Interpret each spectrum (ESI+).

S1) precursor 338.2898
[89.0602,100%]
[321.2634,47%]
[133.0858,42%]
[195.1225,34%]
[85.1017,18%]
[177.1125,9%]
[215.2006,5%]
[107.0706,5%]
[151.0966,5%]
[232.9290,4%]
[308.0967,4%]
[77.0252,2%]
Ion C17H40NO5+, likely [M+NH4]+ of C17H36O5; structure open. (p = 1.00). Elutes at 10.0 min.
Chance of each structure for C17H36O5 [M+NH4]+: 2-[2-[2-(2-nonoxyethoxy)ethoxy]ethoxy]ethanol, CCCCCCCCCOCCOCCOCCOCCO 0.34; 2-[2-[2-[2-(7-methyloctoxy)ethoxy]ethoxy]ethoxy]ethanol, CC(C)CCCCCCOCCOCCOCCOCCO 0.06; other 0.60
Assigned peaks: 85.1017: C6H13+; 107.0706: C4H11O3+; 151.0966: C6H15O4+; 195.1225: C8H19O5+; 321.2634: C17H37O5+ (loss of NH3)

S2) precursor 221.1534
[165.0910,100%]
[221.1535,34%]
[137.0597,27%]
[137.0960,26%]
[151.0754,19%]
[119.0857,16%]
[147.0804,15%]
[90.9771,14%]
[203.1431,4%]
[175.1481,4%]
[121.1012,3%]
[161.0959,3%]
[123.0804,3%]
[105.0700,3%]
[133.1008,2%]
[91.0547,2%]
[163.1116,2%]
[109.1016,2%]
Ion formula C14H21O2+; adduct and structure open. (p = 1.00). Elutes at 10.1 min.
Assigned peaks: 119.0857: C9H11+; 137.0597: C8H9O2+ (loss of C6H12); 137.0960: C9H13O+ (loss of C5H8O); 147.0804: C10H11O+ (loss of C4H10O); 151.0754: C9H11O2+ (loss of C5H10); 165.0910: C10H13O2+ (loss of C4H8); 221.1535: C14H21O2+ (precursor)

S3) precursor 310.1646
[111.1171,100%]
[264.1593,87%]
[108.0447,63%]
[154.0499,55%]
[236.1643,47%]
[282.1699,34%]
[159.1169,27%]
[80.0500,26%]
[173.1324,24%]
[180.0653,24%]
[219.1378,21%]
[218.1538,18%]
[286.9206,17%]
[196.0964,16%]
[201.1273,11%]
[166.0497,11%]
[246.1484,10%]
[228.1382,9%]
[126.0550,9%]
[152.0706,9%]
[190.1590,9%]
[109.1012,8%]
Ion formula C16H24NO5+; adduct and structure open. (p = 0.99). Elutes at 7.0 min.
Assigned peaks: 80.0500: C5H6N+; 108.0447: C6H6NO+; 109.1012: C8H13+; 111.1171: C8H15+; 126.0550: C6H8NO2+; 152.0706: C8H10NO2+; 154.0499: C7H8NO3+; 159.1169: C12H15+; 166.0497: C8H8NO3+; 173.1324: C13H17+; 180.0653: C9H10NO3+; 190.1590: C13H20N+; 196.0964: C10H14NO3+; 201.1273: C14H17O+; 218.1538: C14H20NO+ (loss of C2H4O4); 219.1378: C14H19O2+ (loss of C2H5NO3); 228.1382: C15H18NO+ (loss of CH6O4); 236.1643: C14H22NO2+ (loss of C2H2O3); 264.1593: C15H22NO3+ (loss of CH2O2); 282.1699: C15H24NO4+ (loss of CO)

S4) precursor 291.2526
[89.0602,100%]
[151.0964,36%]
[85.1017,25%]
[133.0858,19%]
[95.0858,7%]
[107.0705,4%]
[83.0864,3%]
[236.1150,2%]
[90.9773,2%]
Ion C16H35O4+, likely [M+H]+ of C16H34O4; structure open. (p = 0.99). Elutes at 10.3 min.
Chance of each structure for C16H34O4 [M+H]+: 2-[2-(2-decoxyethoxy)ethoxy]ethanol, CCCCCCCCCCOCCOCCOCCO 0.30; 2-[2-[2-(8-methylnonoxy)ethoxy]ethoxy]ethanol, CC(C)CCCCCCCOCCOCCOCCO 0.16; 2-[2-[2-(7-methylnonoxy)ethoxy]ethoxy]ethanol, CCC(C)CCCCCCOCCOCCOCCO 0.06; 2-[2-[2-(3-methylnonoxy)ethoxy]ethoxy]ethanol, CCCCCCC(C)CCOCCOCCOCCO 0.06; other 0.42
Assigned peaks: 85.1017: C6H13+; 95.0858: C7H11+; 107.0705: C4H11O3+; 151.0964: C6H15O4+

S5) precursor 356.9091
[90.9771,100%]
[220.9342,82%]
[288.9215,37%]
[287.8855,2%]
No confident match or formula. Elutes at 8.7 min.

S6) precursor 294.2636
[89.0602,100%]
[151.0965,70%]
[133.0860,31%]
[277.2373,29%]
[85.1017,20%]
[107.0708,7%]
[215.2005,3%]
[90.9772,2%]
Ion C15H36NO4+, likely [M+NH4]+ of C15H32O4; structure open. (p = 0.99). Elutes at 9.9 min.
Chance of each structure for C15H32O4 [M+NH4]+: 2-[2-(2-nonoxyethoxy)ethoxy]ethanol, CCCCCCCCCOCCOCCOCCO 0.45; 2-[2-[2-(7-methyloctoxy)ethoxy]ethoxy]ethanol, CC(C)CCCCCCOCCOCCOCCO 0.04; other 0.51
Assigned peaks: 85.1017: C6H13+; 107.0708: C4H11O3+; 151.0965: C6H15O4+; 277.2373: C15H33O4+ (loss of NH3)

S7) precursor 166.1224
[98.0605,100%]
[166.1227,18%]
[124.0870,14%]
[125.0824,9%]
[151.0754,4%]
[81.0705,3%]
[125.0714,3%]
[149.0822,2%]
Ion formula C10H16NO+; adduct and structure open. (p = 0.97). Elutes at 9.7 min.
Assigned peaks: 98.0605: C5H8NO+ (loss of C5H8); 166.1227: C10H16NO+ (precursor)

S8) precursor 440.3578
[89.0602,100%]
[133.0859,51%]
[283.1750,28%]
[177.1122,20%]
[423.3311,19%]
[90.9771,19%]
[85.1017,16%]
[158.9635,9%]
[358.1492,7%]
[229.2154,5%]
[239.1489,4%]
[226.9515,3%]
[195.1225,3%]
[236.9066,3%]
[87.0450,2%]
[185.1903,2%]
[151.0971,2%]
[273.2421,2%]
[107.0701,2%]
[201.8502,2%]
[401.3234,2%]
Ion C22H50NO7+, likely [M+NH4]+ of C22H46O7; structure open. Class: Organooxygen compounds. (p = 0.97). Elutes at 10.3 min.
Chance of each structure for C22H46O7 [M+NH4]+: CCCCCCCCCCOCCOCCOCCOCCOCCOCCO 0.45; CC(C)CCCCCCCOCCOCCOCCOCCOCCOCCO 0.06; other 0.49
Assigned peaks: 85.1017: C6H13+; 89.0602: C4H9O2+; 133.0859: C6H13O3+; 177.1122: C8H17O4+; 239.1489: C10H23O6+; 283.1750: C12H27O7+

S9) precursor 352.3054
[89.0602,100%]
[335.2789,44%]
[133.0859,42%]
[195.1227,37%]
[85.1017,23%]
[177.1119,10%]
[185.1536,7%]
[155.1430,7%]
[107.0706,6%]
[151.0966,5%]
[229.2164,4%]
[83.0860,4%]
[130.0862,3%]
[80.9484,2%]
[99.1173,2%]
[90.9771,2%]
Ion C18H42NO5+, likely [M+NH4]+ of C18H38O5; structure open. (p = 0.99). Elutes at 10.3 min.
Chance of each structure for C18H38O5 [M+NH4]+: 2-[2-[2-(2-decoxyethoxy)ethoxy]ethoxy]ethanol, CCCCCCCCCCOCCOCCOCCOCCO 0.37; 2-[2-[2-[2-(8-methylnonoxy)ethoxy]ethoxy]ethoxy]ethanol, CC(C)CCCCCCCOCCOCCOCCOCCO 0.05; other 0.58
Assigned peaks: 85.1017: C6H13+; 107.0706: C4H11O3+; 151.0966: C6H15O4+; 155.1430: C10H19O+; 185.1536: C11H21O2+; 195.1227: C8H19O5+

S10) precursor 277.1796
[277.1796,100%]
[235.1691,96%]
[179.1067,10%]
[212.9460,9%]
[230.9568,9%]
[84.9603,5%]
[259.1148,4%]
Ion formula C17H25O3+; adduct and structure open. (p = 0.99). Elutes at 9.0 min.
Assigned peaks: 179.1067: C11H15O2+ (loss of C6H10O); 235.1691: C15H23O2+ (loss of C2H2O); 277.1796: C17H25O3+ (precursor)

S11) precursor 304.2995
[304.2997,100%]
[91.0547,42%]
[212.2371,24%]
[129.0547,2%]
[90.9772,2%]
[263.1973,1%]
Benzododecinium, CCCCCCCCCCCC[N+](C)(C)Cc1ccccc1 or a close isomer (C21H38N, [M]+). (p = 0.97). Elutes at 10.2 min.
Chance of each structure for C21H38N [M]+: Benzododecinium, CCCCCCCCCCCC[N+](C)(C)Cc1ccccc1 0.97; other 0.03
Assigned peaks: 91.0547: C7H7+; 212.2371: C14H30N+ (loss of C7H8); 304.2997: C21H38N+ (precursor)

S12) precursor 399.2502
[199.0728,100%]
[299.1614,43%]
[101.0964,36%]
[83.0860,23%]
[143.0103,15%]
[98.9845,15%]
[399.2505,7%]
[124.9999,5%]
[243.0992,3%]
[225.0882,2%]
[M+H]+ of C18H39O7P: Tri(butoxyethyl)phosphate, CCCCOCCOP(=O)(OCCOCCCC)OCCOCCCC. Class: Organic phosphoric acids and derivatives. (p = 0.90). Elutes at 10.4 min.
Chance of each structure for C18H39O7P [M+H]+: Tri(butoxyethyl)phosphate, CCCCOCCOP(=O)(OCCOCCCC)OCCOCCCC 0.90; other 0.10
Assigned peaks: 83.0860: C6H11+; 98.9845: H4O4P+; 101.0964: C6H13O+; 124.9999: C2H6O4P+; 143.0103: C2H8O5P+; 199.0728: C6H16O5P+; 399.2505: C18H40O7P+ (precursor)

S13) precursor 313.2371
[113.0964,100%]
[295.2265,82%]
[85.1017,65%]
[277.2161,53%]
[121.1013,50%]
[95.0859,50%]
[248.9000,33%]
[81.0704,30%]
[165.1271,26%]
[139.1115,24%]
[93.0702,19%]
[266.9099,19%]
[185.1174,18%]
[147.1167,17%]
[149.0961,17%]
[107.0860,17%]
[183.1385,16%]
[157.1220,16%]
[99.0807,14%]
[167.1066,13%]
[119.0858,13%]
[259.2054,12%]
Ion formula C18H33O4+; adduct and structure open. (p = 0.99). Elutes at 9.0 min.
Assigned peaks: 81.0704: C6H9+; 85.1017: C6H13+; 93.0702: C7H9+; 95.0859: C7H11+; 99.0807: C6H11O+; 107.0860: C8H11+; 113.0964: C7H13O+; 119.0858: C9H11+; 121.1013: C9H13+; 139.1115: C9H15O+; 147.1167: C11H15+; 149.0961: C10H13O+; 157.1220: C9H17O2+; 165.1271: C11H17O+; 167.1066: C10H15O2+; 183.1385: C11H19O2+; 185.1174: C10H17O3+; 259.2054: C18H27O+ (loss of 3 H2O); 277.2161: C18H29O2+ (loss of 2 H2O); 295.2265: C18H31O3+ (loss of H2O)

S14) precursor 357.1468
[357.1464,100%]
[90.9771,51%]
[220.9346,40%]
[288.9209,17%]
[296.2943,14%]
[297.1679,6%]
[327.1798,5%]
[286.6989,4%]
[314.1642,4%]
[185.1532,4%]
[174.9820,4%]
Not annotated. Elutes at 10.2 min.

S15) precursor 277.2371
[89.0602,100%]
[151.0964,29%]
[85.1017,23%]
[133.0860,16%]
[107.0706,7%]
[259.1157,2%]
Ion formula C15H33O4+; adduct and structure open. (p = 1.00). Elutes at 9.9 min.
Assigned peaks: 85.1017: C6H13+; 107.0706: C4H11O3+; 151.0964: C6H15O4+

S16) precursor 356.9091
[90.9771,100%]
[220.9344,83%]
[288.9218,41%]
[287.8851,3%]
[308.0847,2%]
Not annotated. Elutes at 8.9 min.

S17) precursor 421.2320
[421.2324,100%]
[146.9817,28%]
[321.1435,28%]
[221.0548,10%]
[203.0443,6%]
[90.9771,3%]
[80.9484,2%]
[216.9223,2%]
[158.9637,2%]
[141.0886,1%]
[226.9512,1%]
Ion C18H39NaO7P+, likely [M+Na]+ of C18H39O7P; structure open. (p = 1.00). Elutes at 10.4 min.
Chance of each structure for C18H39O7P [M+Na]+: Tri(butoxyethyl)phosphate, CCCCOCCOP(=O)(OCCOCCCC)OCCOCCCC 0.17; other 0.83
Assigned peaks: 141.0886: C6H14NaO2+; 146.9817: C2H5NaO4P+; 203.0443: C6H13NaO4P+; 221.0548: C6H15NaO5P+; 421.2324: C18H39NaO7P+ (precursor)

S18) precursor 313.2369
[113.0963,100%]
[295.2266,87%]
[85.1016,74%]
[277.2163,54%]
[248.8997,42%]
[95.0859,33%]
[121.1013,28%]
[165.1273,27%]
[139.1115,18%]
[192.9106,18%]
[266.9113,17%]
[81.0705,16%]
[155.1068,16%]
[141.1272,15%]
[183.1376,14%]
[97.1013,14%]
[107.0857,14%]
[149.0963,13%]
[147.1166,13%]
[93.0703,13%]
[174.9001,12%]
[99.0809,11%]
Ion formula C18H33O4+; adduct and structure open. (p = 0.99). Elutes at 8.2 min.
Assigned peaks: 81.0705: C6H9+; 85.1016: C6H13+; 93.0703: C7H9+; 95.0859: C7H11+; 97.1013: C7H13+; 99.0809: C6H11O+; 107.0857: C8H11+; 113.0963: C7H13O+; 121.1013: C9H13+; 139.1115: C9H15O+; 141.1272: C9H17O+; 147.1166: C11H15+; 149.0963: C10H13O+; 155.1068: C9H15O2+; 165.1273: C11H17O+; 183.1376: C11H19O2+; 277.2163: C18H29O2+ (loss of 2 H2O); 295.2266: C18H31O3+ (loss of H2O)

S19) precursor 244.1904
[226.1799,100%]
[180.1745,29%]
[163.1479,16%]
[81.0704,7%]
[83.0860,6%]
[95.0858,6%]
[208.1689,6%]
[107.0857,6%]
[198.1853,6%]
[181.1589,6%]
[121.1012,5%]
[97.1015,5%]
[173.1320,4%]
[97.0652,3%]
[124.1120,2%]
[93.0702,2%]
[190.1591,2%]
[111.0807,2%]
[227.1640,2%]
Ion C13H26NO3+, likely [M+H]+ of C13H25NO3; structure open. (p = 0.99). Elutes at 7.3 min.
Chance of each structure for C13H25NO3 [M+H]+: 13-amino-13-oxotridecanoic acid, NC(=O)CCCCCCCCCCCC(=O)O (in silico) 0.21; other 0.79
Assigned peaks: 81.0704: C6H9+; 83.0860: C6H11+; 95.0858: C7H11+; 97.1015: C7H13+; 107.0857: C8H11+; 121.1012: C9H13+; 163.1479: C12H19+ (loss of CH7NO3); 173.1320: C13H17+ (loss of H9NO3); 180.1745: C12H22N+ (loss of CH2O2 + H2O); 181.1589: C12H21O+ (loss of CH5NO2); 198.1853: C12H24NO+ (loss of CH2O2); 226.1799: C13H24NO2+ (loss of H2O)

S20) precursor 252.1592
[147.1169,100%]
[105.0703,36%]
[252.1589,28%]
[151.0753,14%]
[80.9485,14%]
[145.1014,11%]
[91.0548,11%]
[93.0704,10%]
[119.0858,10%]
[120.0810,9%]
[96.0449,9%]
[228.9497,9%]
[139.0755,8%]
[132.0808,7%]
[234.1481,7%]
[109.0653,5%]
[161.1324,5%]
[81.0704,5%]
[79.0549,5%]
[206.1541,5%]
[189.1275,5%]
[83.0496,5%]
Ion formula C14H22NO3+; adduct and structure open. (p = 0.99). Elutes at 6.5 min.
Assigned peaks: 79.0549: C6H7+; 81.0704: C6H9+; 83.0496: C5H7O+; 91.0548: C7H7+; 93.0704: C7H9+; 96.0449: C5H6NO+; 105.0703: C8H9+; 109.0653: C7H9O+; 119.0858: C9H11+; 120.0810: C8H10N+; 132.0808: C9H10N+; 139.0755: C8H11O2+; 145.1014: C11H13+; 147.1169: C11H15+; 151.0753: C9H11O2+; 161.1324: C12H17+ (loss of C2H5NO3); 189.1275: C13H17O+ (loss of CH5NO2); 206.1541: C13H20NO+ (loss of CH2O2); 252.1589: C14H22NO3+ (precursor)

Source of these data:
Acquired on: Q Exactive
Run type: standard
Method: Q Exactive, positive mode, top5 DDA
Title: Pseudonitzschia Cell Extracts 191228
